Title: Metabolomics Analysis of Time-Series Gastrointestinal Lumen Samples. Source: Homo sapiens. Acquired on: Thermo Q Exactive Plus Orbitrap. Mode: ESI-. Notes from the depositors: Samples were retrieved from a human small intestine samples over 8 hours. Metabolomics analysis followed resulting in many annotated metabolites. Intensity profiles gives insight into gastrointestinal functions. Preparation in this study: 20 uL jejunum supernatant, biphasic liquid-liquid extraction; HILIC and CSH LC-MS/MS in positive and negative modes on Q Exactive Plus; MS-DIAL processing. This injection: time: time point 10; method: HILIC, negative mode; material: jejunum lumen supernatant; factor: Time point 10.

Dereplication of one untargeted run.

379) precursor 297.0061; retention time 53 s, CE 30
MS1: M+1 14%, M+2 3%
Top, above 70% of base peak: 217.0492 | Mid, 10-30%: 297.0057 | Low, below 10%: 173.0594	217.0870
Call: Ion C12H9O7S-, likely [M-H]- of C12H10O7S; structure open. (p = 0.99).
Fragment ions: 173.0594 C11H9O2-; 217.0492 C12H9O4-; 297.0057 C12H9O7S- (precursor)

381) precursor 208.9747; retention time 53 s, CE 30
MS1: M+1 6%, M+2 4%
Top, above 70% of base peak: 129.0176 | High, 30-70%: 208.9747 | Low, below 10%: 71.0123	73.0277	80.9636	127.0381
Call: Ion C5H5O7S-, likely [M-H]- of C5H6O7S; structure open. (p = 0.99).
Fragment ions: 80.9636 HO3S-; 129.0176 C5H5O4-; 208.9747 C5H5O7S- (precursor)

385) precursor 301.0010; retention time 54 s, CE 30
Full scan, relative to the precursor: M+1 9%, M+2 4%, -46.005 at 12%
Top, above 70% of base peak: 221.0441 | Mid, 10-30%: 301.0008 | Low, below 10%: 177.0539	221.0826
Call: Composition C11H9O8S-; not identified further. (p = 0.95).
Fragment ions: 177.0539 C10H9O3-; 221.0441 C11H9O5-; 301.0008 C11H9O8S- (precursor)

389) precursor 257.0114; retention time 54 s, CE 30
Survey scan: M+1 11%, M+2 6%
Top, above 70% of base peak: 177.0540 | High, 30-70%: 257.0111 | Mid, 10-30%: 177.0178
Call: Ion C10H9O6S-, likely [M-H]- of C10H10O6S; structure open. (p = 0.99).
Fragment ions: 177.0178 C9H5O4-; 177.0540 C10H9O3-; 257.0111 C10H9O6S- (precursor)

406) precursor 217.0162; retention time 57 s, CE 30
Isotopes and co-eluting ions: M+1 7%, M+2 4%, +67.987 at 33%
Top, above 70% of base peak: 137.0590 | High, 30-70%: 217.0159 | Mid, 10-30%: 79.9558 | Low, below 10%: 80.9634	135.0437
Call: Ion C8H9O5S-, likely [M-H]- of C8H10O5S; structure open. Likely class: Organic sulfuric acids and derivatives. (p = 0.86).
Fragment ions: 137.0590 C8H9O2-; 217.0159 C8H9O5S- (precursor)
Candidates for C8H10O5S [M-H]-, with the chance of each: 2-methoxy-4-methylphenol sulfate, COc1cc(C)ccc1OS(=O)(=O)O, p=39%; something else, p=61%

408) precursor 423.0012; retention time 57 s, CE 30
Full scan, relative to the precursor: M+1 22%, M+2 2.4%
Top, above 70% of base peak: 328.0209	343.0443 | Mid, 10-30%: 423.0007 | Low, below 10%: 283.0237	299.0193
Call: Ion C17H11O11S-, likely [M-H]- of C17H12O11S; structure open. (p = 0.99).
Fragment ions: 343.0443 C17H11O8-; 423.0007 C17H11O11S- (precursor)

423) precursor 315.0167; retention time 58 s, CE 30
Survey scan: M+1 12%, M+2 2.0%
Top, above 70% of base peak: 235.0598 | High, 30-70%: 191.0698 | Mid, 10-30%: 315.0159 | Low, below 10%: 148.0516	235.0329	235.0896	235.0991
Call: Ion C12H11O8S-, likely [M-H]- of C12H12O8S; structure open. (p = 0.99).
Fragment ions: 191.0698 C11H11O3-; 235.0598 C12H11O5-; 315.0159 C12H11O8S- (precursor)

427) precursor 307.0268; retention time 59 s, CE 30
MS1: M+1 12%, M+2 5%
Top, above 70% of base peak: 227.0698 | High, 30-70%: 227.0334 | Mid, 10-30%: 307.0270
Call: Ion C14H11O6S-, likely [M-H]- of C14H12O6S; structure open. (p = 0.99).
Fragment ions: 227.0334 C13H7O4-; 227.0698 C14H11O3-; 307.0270 C14H11O6S- (precursor)
Candidates for C14H12O6S [M-H]-, with the chance of each: Sulisobenzone, COc1cc(O)c(C(=O)c2ccccc2)cc1S(=O)(=O)O, p=8%; COc1ccc(C(=O)c2ccc(OS(=O)(=O)O)cc2)cc1 (in silico), p=7%; Resveratrol 3-sulfate, O=S(=O)(O)Oc1cc(O)cc(C=Cc2ccc(O)cc2)c1, p=4%; something else, p=81%

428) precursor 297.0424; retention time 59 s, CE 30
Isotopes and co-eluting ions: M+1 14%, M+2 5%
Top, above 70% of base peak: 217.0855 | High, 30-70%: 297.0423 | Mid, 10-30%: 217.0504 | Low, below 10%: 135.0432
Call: Ion C13H13O6S-, likely [M-H]- of C13H14O6S; structure open. (p = 1.00).
Fragment ions: 217.0855 C13H13O3-; 297.0423 C13H13O6S- (precursor)

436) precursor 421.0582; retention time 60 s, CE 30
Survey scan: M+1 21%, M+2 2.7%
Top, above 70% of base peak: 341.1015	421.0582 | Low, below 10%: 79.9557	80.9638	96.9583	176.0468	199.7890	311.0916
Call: Ion C19H17O9S-, likely [M-H]- of C19H18O9S; structure open. (p = 0.99).
Fragment ions: 80.9638 HO3S-; 341.1015 C19H17O6-; 421.0582 C19H17O9S- (precursor)

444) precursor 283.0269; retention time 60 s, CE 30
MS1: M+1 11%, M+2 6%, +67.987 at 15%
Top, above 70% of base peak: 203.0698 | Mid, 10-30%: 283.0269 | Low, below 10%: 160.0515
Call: Ion C12H11O6S-, likely [M-H]- of C12H12O6S; structure open. (p = 1.00).
Fragment ions: 203.0698 C12H11O3-; 283.0269 C12H11O6S- (precursor)

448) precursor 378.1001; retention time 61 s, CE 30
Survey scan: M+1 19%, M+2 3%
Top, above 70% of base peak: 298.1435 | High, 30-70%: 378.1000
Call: Ion C18H20NO6S-, likely [M-H]- of C18H21NO6S; structure open. (p = 0.95).
Fragment ions: 298.1435 C18H20NO3-; 378.1000 C18H20NO6S- (precursor)

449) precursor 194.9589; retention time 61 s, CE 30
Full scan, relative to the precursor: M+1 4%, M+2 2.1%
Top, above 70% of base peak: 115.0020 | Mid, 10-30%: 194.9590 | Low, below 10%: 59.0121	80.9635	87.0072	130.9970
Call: Tentative composition C4H3O7S-. (p = 0.75).
Fragment ions: 87.0072 C3H3O3-; 115.0020 C4H3O4-; 194.9590 C4H3O7S- (precursor)

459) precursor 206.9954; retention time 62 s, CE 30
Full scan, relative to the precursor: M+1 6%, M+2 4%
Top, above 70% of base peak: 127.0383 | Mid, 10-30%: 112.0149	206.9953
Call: Composition C6H7O6S-; not identified further. This ion alone may not settle the call. (p = 0.96).
Fragment ions: 112.0149 C5H4O3-•; 127.0383 C6H7O3-; 206.9953 C6H7O6S- (precursor)

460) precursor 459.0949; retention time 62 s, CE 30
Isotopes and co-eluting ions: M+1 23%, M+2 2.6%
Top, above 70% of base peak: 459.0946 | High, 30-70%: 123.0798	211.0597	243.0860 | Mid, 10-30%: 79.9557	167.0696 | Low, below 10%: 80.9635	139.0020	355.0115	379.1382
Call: Ion C19H23O11S-, likely [M-H]- of C19H24O11S; structure open. (p = 0.94).
Fragment ions: 80.9635 HO3S-; 123.0798 C8H11O-; 167.0696 C9H11O3-; 211.0597 C10H11O5-; 243.0860 C11H15O6-; 355.0115 C14H11O9S-; 379.1382 C19H23O8-; 459.0946 C19H23O11S- (precursor)

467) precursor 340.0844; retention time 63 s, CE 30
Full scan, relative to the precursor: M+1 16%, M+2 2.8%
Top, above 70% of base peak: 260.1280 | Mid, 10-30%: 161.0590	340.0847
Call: Ion C15H18NO6S-, likely [M-H]- of C15H19NO6S; structure open. (p = 0.95).
Fragment ions: 161.0590 C10H9O2-; 260.1280 C15H18NO3-; 340.0847 C15H18NO6S- (precursor)

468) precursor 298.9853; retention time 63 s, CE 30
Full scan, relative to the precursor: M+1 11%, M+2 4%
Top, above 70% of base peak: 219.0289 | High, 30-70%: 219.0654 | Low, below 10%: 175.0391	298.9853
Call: Ion C11H7O8S-, likely [M-H]- of C11H8O8S; structure open. (p = 0.99).
Fragment ions: 219.0289 C11H7O5-; 298.9853 C11H7O8S- (precursor)

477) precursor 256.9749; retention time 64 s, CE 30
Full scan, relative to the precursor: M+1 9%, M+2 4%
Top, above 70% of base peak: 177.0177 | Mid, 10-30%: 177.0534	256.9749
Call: Composition C9H5O7S-; not identified further. (p = 0.97).
Fragment ions: 177.0177 C9H5O4-; 256.9749 C9H5O7S- (precursor)
Candidates for C9H6O7S [M-H]-, with the chance of each: (7-hydroxy-2-oxochromen-6-yl) hydrogen sulfate, O=c1ccc2cc(OS(=O)(=O)O)c(O)cc2o1, p=13%; something else, p=87%

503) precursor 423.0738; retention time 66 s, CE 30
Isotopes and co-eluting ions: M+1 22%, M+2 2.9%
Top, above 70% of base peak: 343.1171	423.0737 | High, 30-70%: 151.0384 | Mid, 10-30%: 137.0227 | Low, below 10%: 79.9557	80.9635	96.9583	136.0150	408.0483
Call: Ion C19H19O9S-, likely [M-H]- of C19H20O9S; structure open. (p = 1.00).
Fragment ions: 137.0227 C7H5O3-; 151.0384 C8H7O3-; 343.1171 C19H19O6-; 423.0737 C19H19O9S- (precursor)

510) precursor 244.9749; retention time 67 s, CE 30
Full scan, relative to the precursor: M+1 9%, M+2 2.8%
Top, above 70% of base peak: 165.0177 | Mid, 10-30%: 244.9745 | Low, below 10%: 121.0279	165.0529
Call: Ion C8H5O7S-, likely [M-H]- of C8H6O7S; structure open. (p = 1.00).
Fragment ions: 165.0177 C8H5O4-; 244.9745 C8H5O7S- (precursor)
Candidates for C8H6O7S [M-H]-, with the chance of each: 3-sulfooxycarbonylbenzoic acid, O=C(O)c1cccc(C(=O)OS(=O)(=O)O)c1, p=6%; O=Cc1cc(OS(=O)(=O)O)cc(C(=O)O)c1 (in silico), p=4%; 4-sulfooxycarbonylbenzoic acid, O=C(O)c1ccc(C(=O)OS(=O)(=O)O)cc1, p=3%; O=Cc1ccc(OS(=O)(=O)O)c(C(=O)O)c1 (in silico), p=3%; something else, p=84%
